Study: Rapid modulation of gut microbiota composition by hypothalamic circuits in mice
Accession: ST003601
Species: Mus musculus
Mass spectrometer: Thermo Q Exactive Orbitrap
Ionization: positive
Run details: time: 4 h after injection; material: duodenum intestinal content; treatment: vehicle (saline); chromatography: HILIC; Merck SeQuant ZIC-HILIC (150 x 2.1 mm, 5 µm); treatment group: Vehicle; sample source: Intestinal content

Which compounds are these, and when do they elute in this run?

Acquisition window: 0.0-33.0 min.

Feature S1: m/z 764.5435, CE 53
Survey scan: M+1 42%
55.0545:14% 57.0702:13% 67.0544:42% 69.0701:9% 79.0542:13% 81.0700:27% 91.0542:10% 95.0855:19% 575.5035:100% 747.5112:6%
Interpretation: Fragments are those of a phosphatidylglycerol (or its isomer BMP). Mass fits PG 34:2, C40H75O10P, as [M+NH4]+. Only the total of carbons and double bonds is known. Elutes at 4.6 min.
Peaks: 575.5035: C37H67O4+ | 95.0855: C7H11+ | 91.0542: C7H7+ | 81.0700: C6H9+ | 79.0542: C6H7+ | 69.0701: C5H9+ | 67.0544: C5H7+ | 57.0702: C4H9+ | 55.0545: C4H7+

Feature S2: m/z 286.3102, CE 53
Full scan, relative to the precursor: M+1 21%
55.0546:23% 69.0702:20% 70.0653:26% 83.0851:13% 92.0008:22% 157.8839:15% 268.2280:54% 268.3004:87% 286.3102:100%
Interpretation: Ion C18H40NO+, likely [M+H]+ of C18H39NO; structure open. Elutes at 4.9 min.
Peaks: 286.3102: C18H40NO+ precursor | 268.3004: C18H38N+ | 83.0851: C6H11+ | 70.0653: C4H8N+ | 69.0702: C5H9+ | 55.0546: C4H7+

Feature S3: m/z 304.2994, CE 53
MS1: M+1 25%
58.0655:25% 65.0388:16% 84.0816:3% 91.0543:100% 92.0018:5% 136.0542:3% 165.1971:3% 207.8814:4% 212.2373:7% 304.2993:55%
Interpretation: The ion is C21H38N+. Likely class: Benzene and substituted derivatives. Elutes at 3.9 min.
Peaks: 304.2993: C21H38N+ precursor | 212.2373: C14H30N+ | 91.0543: C7H7+ | 65.0388: C5H5+ | 58.0655: C3H8N+

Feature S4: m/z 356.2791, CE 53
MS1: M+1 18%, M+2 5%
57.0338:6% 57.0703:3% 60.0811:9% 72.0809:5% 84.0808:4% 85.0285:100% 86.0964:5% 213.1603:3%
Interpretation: The ion is C20H38NO4+. Likely class: Fatty Acyls. Elutes at 5.4 min.
Peaks: 86.0964: C5H12N+ | 85.0285: C4H5O2+ | 84.0808: C5H10N+ | 72.0809: C4H10N+ | 60.0811: C3H10N+ | 57.0338: C3H5O+

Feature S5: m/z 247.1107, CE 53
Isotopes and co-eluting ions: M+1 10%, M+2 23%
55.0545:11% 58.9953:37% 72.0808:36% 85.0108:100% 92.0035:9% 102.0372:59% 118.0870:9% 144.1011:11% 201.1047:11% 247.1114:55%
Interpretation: Ion C10H19N2O3S+, likely [M+H]+ of C10H18N2O3S; structure open. Likely class: Carboxylic acids and derivatives. Elutes at 1.4 min.
Possible structures for C10H18N2O3S [M+H]+ (probability): CC1NC(C(=O)NC(C(=O)O)C(C)C)CS1 (in silico), p=0.08 | C=CSCC(N)C(=O)NC(C(=O)O)C(C)C (in silico), p=0.05 | CC(C)C(NC(=O)C1CC(S)CN1)C(=O)O, p=0.05 | none of these, p=0.82
Peaks: 247.1114: C10H19N2O3S+ precursor | 144.1011: C7H14NO2+ | 118.0870: C5H12NO2+ | 102.0372: C4H8NS+ | 85.0108: C4H5S+ | 72.0808: C4H10N+ | 58.9953: C2H3S+ | 55.0545: C4H7+

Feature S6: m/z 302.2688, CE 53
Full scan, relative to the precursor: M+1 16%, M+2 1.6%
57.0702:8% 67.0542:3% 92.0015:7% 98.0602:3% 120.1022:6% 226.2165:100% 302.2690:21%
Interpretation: Tentative composition C17H36NO3+. Elutes at 1.0 min.
Peaks: 302.2690: C17H36NO3+ precursor | 226.2165: C14H28NO+ | 120.1022: C5H14NO2+ | 57.0702: C4H9+

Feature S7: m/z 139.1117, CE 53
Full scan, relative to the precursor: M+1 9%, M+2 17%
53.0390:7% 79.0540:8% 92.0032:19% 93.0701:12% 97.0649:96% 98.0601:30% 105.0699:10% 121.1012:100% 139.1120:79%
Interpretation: The ion is C9H15O+. Elutes at 2.2 min.
Peaks: 139.1120: C9H15O+ precursor | 121.1012: C9H13+ | 105.0699: C8H9+ | 97.0649: C6H9O+ | 93.0701: C7H9+ | 79.0540: C6H7+ | 53.0390: C4H5+

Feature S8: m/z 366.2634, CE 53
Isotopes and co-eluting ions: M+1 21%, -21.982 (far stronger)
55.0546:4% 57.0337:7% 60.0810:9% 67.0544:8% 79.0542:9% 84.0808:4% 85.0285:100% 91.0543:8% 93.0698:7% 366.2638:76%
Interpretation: The ion is C21H36NO4+. Likely class: Fatty Acyls. Elutes at 5.4 min.
Peaks: 366.2638: C21H36NO4+ precursor | 93.0698: C7H9+ | 91.0543: C7H7+ | 85.0285: C4H5O2+ | 84.0808: C5H10N+ | 79.0542: C6H7+ | 67.0544: C5H7+ | 60.0810: C3H10N+ | 57.0337: C3H5O+

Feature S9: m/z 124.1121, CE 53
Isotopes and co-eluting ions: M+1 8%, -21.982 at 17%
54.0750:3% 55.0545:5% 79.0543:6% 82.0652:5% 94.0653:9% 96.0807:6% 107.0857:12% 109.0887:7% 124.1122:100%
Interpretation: Ion C8H14N+, likely [M+H]+ of C8H13N; structure open. Elutes at 5.4 min.
Peaks: 124.1122: C8H14N+ precursor | 107.0857: C8H11+ | 96.0807: C6H10N+ | 94.0653: C6H8N+ | 82.0652: C5H8N+ | 79.0543: C6H7+ | 55.0545: C4H7+

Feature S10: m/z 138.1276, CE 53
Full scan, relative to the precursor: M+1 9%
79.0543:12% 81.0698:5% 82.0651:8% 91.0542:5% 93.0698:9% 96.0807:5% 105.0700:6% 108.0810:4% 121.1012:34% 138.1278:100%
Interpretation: Ion C9H16N+, likely [M+H]+ of C9H15N; structure open. Elutes at 4.4 min.
Peaks: 138.1278: C9H16N+ precursor | 121.1012: C9H13+ | 108.0810: C7H10N+ | 96.0807: C6H10N+ | 93.0698: C7H9+ | 82.0651: C5H8N+ | 81.0698: C6H9+ | 79.0543: C6H7+

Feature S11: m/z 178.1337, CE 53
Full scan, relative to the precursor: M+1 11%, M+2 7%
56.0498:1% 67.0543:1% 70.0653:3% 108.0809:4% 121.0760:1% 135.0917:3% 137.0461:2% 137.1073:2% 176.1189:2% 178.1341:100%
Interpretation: The ion is C10H16N3+. Elutes at 4.2 min.
Peaks: 178.1341: C10H16N3+ precursor | 137.1073: C8H13N2+ | 135.0917: C8H11N2+ | 121.0760: C7H9N2+ | 108.0809: C7H10N+ | 70.0653: C4H8N+ | 67.0543: C5H7+ | 56.0498: C3H6N+

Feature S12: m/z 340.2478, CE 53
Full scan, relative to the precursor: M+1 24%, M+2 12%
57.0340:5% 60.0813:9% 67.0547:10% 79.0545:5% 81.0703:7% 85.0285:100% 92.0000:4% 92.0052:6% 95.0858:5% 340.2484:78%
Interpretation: The ion is C19H34NO4+. Likely class: Fatty Acyls. Elutes at 5.5 min.
Peaks: 340.2484: C19H34NO4+ precursor | 95.0858: C7H11+ | 85.0285: C4H5O2+ | 81.0703: C6H9+ | 79.0545: C6H7+ | 67.0547: C5H7+ | 60.0813: C3H10N+ | 57.0340: C3H5O+

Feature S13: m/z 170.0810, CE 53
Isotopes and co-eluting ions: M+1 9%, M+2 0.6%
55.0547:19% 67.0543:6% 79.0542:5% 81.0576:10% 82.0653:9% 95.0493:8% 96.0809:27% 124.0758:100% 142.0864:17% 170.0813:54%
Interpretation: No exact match. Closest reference: pantothenic acid, CC(C)(CO)C(O)C(=O)NCCC(=O)O ([M+H-2H2O]+ 184.0968), shifted by -14.0157 (-CH2). Ion formula C8H12NO3+. The formula is firmer than the structure. Elutes at 2.6 min.
Peaks: 170.0813: C8H12NO3+ precursor | 142.0864: C7H12NO2+ | 124.0758: C7H10NO+ | 96.0809: C6H10N+ | 95.0493: C6H7O+ | 82.0653: C5H8N+ | 79.0542: C6H7+ | 67.0543: C5H7+ | 55.0547: C4H7+

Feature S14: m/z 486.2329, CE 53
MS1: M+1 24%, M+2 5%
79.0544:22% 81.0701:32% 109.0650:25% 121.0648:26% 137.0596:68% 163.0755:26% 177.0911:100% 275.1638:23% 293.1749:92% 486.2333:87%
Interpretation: Ion C23H36NO10+, likely [M+NH4]+ of C23H32O10; structure open. Elutes at 3.5 min.
Peaks: 486.2333: C23H36NO10+ precursor | 293.1749: C17H25O4+ | 275.1638: C17H23O3+ | 177.0911: C11H13O2+ | 163.0755: C10H11O2+ | 137.0596: C8H9O2+ | 121.0648: C8H9O+ | 109.0650: C7H9O+ | 81.0701: C6H9+ | 79.0544: C6H7+

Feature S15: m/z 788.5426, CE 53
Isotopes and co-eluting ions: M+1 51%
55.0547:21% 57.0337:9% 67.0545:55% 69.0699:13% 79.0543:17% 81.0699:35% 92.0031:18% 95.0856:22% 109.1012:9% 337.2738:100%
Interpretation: The ion is C42H79NO10P+. Likely class: Glycerophospholipids. Elutes at 2.6 min.
Peaks: 337.2738: C21H37O3+ | 109.1012: C8H13+ | 95.0856: C7H11+ | 81.0699: C6H9+ | 79.0543: C6H7+ | 69.0699: C5H9+ | 67.0545: C5H7+ | 57.0337: C3H5O+ | 55.0547: C4H7+

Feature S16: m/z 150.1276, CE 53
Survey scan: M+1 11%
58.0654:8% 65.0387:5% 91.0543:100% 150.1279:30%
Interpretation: The ion is C10H16N+. Likely class: Benzene and substituted derivatives. Elutes at 4.4 min.
Possible structures for C10H16N [M]+ (probability): Benzyltrimethylammonium, C[N+](C)(C)Cc1ccccc1, p=0.30 | none of these, p=0.70
Peaks: 150.1279: C10H16N+ precursor | 91.0543: C7H7+ | 65.0387: C5H5+ | 58.0654: C3H8N+

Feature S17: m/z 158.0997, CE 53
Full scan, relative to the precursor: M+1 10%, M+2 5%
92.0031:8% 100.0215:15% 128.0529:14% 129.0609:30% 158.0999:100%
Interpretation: The ion is C8H16NS+. Elutes at 4.3 min.
Possible structures for C8H15NS [M+H]+ (probability): 2-pentan-3-yl-4,5-dihydro-1,3-thiazole, CCC(CC)C1=NCCS1, p=0.12 | 2-butan-2-yl-5,6-dihydro-4H-1,3-thiazine, CCC(C)C1=NCCCS1, p=0.05 | none of these, p=0.83
Peaks: 158.0999: C8H16NS+ precursor | 128.0529: C6H10NS+ | 100.0215: C4H6NS+

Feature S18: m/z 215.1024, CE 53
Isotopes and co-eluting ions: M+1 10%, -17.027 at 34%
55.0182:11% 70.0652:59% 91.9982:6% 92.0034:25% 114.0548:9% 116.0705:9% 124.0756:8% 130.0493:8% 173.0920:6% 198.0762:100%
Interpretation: The ion is C9H15N2O4+. Likely class: Carboxylic acids and derivatives. Elutes at 3.0 min.
Possible structures for C9H14N2O4 [M+H]+ (probability): NC(=O)CCC(=O)N1CCCC1C(=O)O (in silico), p=0.15 | none of these, p=0.85
Peaks: 198.0762: C9H12NO4+ | 173.0920: C7H13N2O3+ | 130.0493: C5H8NO3+ | 124.0756: C7H10NO+ | 116.0705: C5H10NO2+ | 114.0548: C5H8NO2+ | 91.9982: CH2NO4+ | 70.0652: C4H8N+ | 55.0182: C3H3O+

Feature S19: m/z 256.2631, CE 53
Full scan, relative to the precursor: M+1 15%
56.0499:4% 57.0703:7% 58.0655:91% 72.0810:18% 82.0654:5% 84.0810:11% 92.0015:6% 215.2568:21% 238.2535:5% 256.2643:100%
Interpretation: The ion is C16H34NO+. Elutes at 3.5 min.
Peaks: 256.2643: C16H34NO+ precursor | 238.2535: C16H32N+ | 84.0810: C5H10N+ | 82.0654: C5H8N+ | 72.0810: C4H10N+ | 58.0655: C3H8N+ | 57.0703: C4H9+ | 56.0499: C3H6N+

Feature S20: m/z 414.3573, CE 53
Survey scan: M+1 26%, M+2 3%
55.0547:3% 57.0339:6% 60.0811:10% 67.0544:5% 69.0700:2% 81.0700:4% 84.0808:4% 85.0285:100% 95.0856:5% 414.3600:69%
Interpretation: The ion is C24H48NO4+. Likely class: Fatty Acyls. Elutes at 5.2 min.
Peaks: 414.3600: C24H48NO4+ precursor | 95.0856: C7H11+ | 85.0285: C4H5O2+ | 84.0808: C5H10N+ | 81.0700: C6H9+ | 67.0544: C5H7+ | 60.0811: C3H10N+ | 57.0339: C3H5O+

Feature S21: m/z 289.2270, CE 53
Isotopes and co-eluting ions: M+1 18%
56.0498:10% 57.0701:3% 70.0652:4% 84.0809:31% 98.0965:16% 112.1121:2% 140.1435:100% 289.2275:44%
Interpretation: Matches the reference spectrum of Bupivacaine. Formula C18H28N2O, ion [M+H]+, structure CCCCN1CCCCC1C(=O)Nc1c(C)cccc1C. Elutes at 3.7 min.
Peaks: 289.2275: C18H29N2O+ precursor | 140.1435: C9H18N+ from *C1CCCCN1CCCC | 112.1121: C7H14N+ | 98.0965: C6H12N+ | 84.0809: C5H10N+ tetrahydropyridinium (piperidine type) | 70.0652: C4H8N+ | 57.0701: C4H9+ from *CCCC | 56.0498: C3H6N+

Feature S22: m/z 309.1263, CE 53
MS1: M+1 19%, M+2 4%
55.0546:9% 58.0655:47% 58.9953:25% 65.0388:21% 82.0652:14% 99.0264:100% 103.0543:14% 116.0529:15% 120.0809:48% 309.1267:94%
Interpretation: Ion C15H21N2O3S+, likely [M+H]+ of C15H20N2O3S; structure open. Likely class: Carboxylic acids and derivatives. Elutes at 1.3 min.
Possible structures for C15H20N2O3S [M+H]+ (probability): CC1(C)NC(C(=O)NC(Cc2ccccc2)C(=O)O)CS1 (in silico), p=0.20 | none of these, p=0.80
Peaks: 309.1267: C15H21N2O3S+ precursor | 120.0809: C8H10N+ | 116.0529: C5H10NS+ | 103.0543: C8H7+ | 99.0264: C5H7S+ | 82.0652: C5H8N+ | 65.0388: C5H5+ | 58.9953: C2H3S+ | 58.0655: C3H8N+ | 55.0546: C4H7+

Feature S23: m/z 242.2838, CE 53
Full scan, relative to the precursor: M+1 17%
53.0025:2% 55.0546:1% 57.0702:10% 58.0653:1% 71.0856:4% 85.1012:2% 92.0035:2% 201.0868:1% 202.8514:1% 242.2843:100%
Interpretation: The ion is C16H36N+. Elutes at 3.4 min.
Peaks: 242.2843: C16H36N+ precursor | 85.1012: C6H13+ | 71.0856: C5H11+ | 58.0653: C3H8N+ | 57.0702: C4H9+ | 55.0546: C4H7+

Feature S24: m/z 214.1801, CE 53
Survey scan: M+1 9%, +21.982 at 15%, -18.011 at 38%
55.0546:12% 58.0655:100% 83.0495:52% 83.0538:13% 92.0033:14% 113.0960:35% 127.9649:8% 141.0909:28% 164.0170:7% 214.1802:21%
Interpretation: Ion C12H24NO2+, likely [M+H]+ of C12H23NO2; structure open. Elutes at 4.9 min.
Peaks: 214.1802: C12H24NO2+ precursor | 141.0909: C8H13O2+ | 113.0960: C7H13O+ | 83.0495: C5H7O+ | 58.0655: C3H8N+ | 55.0546: C4H7+

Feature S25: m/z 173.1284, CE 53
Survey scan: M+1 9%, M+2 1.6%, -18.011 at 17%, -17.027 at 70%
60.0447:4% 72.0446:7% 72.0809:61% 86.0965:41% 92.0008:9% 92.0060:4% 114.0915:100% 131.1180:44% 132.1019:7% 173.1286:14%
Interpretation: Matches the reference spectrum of N-(4-acetamidobutyl)acetamide. Formula C8H16N2O2, ion [M+H]+, structure CC(=O)NCCCCNC(C)=O. Elutes at 2.0 min.
Peaks: 173.1286: C8H17N2O2+ precursor | 132.1019: C6H14NO2+ | 131.1180: C6H15N2O+ | 114.0915: C6H12NO+ from *CCCCNC(C)=O | 86.0965: C5H12N+ | 72.0809: C4H10N+ | 72.0446: C3H6NO+ | 60.0447: C2H6NO+

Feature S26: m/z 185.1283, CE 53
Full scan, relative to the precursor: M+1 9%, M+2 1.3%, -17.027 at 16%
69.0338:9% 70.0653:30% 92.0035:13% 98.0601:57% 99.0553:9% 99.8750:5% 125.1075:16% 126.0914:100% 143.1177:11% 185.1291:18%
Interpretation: The ion is C9H17N2O2+. Elutes at 2.1 min.
Peaks: 185.1291: C9H17N2O2+ precursor | 143.1177: C7H15N2O+ | 126.0914: C7H12NO+ | 125.1075: C7H13N2+ | 99.0553: C4H7N2O+ | 98.0601: C5H8NO+ | 70.0653: C4H8N+ | 69.0338: C4H5O+

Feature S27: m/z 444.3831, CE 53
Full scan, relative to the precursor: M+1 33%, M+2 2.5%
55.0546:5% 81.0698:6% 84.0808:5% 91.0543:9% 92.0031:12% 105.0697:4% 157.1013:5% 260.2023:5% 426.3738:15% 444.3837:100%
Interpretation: The ion is C29H50NO2+. Elutes at 4.2 min.
Peaks: 444.3837: C29H50NO2+ precursor | 426.3738: C29H48NO+ | 157.1013: C12H13+ | 105.0697: C8H9+ | 91.0543: C7H7+ | 84.0808: C5H10N+ | 81.0698: C6H9+ | 55.0546: C4H7+

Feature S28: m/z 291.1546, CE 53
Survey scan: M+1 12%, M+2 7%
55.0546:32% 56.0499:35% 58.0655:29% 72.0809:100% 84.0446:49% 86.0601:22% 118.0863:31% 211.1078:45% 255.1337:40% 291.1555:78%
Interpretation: Tentative composition C12H23N2O6+. Elutes at 1.9 min.
Peaks: 291.1555: C12H23N2O6+ precursor | 255.1337: C12H19N2O4+ | 211.1078: C10H15N2O3+ | 118.0863: C5H12NO2+ | 86.0601: C4H8NO+ | 84.0446: C4H6NO+ | 72.0809: C4H10N+ | 58.0655: C3H8N+ | 56.0499: C3H6N+ | 55.0546: C4H7+
